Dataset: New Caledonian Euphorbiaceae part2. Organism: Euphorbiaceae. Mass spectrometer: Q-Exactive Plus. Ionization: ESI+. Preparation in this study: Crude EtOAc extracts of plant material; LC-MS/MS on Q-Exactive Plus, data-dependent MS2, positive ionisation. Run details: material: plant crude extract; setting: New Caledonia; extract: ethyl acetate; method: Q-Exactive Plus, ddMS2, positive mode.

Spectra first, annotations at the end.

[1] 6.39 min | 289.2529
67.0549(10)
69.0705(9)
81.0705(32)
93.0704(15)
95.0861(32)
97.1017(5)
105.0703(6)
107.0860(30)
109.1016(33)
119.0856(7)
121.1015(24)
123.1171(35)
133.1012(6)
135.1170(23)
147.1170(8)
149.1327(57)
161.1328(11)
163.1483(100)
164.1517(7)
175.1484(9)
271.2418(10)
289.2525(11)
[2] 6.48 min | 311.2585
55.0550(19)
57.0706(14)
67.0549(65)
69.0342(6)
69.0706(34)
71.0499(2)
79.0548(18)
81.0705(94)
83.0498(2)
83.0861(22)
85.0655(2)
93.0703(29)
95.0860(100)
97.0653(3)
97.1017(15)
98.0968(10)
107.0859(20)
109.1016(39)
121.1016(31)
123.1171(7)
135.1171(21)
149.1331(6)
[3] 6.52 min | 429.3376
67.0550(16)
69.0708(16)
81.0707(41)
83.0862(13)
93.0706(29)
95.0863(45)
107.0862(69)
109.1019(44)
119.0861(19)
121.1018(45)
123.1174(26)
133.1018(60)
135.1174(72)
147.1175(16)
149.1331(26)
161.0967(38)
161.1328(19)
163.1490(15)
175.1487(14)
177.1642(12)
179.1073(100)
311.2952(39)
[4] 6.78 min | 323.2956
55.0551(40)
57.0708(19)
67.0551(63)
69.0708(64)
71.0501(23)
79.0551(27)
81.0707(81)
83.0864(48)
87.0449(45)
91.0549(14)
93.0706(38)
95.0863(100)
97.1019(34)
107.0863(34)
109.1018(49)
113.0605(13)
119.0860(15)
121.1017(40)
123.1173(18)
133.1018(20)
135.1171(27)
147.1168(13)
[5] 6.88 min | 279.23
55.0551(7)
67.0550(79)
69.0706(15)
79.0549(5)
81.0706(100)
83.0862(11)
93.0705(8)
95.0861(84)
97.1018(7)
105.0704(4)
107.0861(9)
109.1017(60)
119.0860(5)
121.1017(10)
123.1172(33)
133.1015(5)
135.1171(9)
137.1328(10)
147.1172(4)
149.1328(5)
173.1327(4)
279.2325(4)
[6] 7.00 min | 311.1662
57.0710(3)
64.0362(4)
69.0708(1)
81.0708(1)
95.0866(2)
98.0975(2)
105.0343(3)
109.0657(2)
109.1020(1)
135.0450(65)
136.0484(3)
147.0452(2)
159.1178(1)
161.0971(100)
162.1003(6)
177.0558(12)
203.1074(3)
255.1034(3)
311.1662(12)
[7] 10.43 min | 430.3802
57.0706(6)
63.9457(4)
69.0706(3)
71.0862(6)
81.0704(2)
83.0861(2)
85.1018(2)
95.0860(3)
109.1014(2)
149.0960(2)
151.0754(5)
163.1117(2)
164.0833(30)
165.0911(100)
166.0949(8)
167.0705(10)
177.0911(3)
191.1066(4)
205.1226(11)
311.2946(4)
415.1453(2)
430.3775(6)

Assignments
1 (289.2529): Fragments: 163.1483 C12H19+, 109.1016 C8H13+, 95.0861 C7H11+, 81.0705 C6H9+. [M+H-H2O]+ of C20H34O2; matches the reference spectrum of CC(=CCCC(C)C1CCC(C)C12CC=C(C)C(O)C2)CO.
2 (311.2585): Level 2: Avocadene 2-acetate | C19H36O4 | [M+H-H2O]+ | C=CCCCCCCCCCCCC(O)CC(CO)OC(C)=O Chain, branch and double-bond positions are not determined.
3 (429.3376): Formula only (level 4): C28H44O3, [M+H]+.
4 (323.2956): Peaks explained: 95.0863 C7H11+, 81.0707 C6H9+, 69.0708 C5H9+, 67.0551 C5H7+. C21H38O2, [M+H]+: FA 20:2 methyl ester or an isomer (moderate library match).
5 (279.2300): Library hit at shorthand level: FA 18:3 | C18H30O2 | [M+H]+.
6 (311.1662): Avobenzone, C20H22O3, [M+H]+, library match (level 2). SMILES CC(C)(C)c1ccc(C(=O)CC(=O)c2ccc(OC)cc2)cc1
7 (430.3802): Level 3: C29H50O2 | [M]+ | alpha-Tocopherol or isomer | Cc1c(C)c2c(c(C)c1O)CCC(C)(CCCC(C)CCCC(C)CCCC(C)C)O2 The spectrum does not place double bonds or branches.
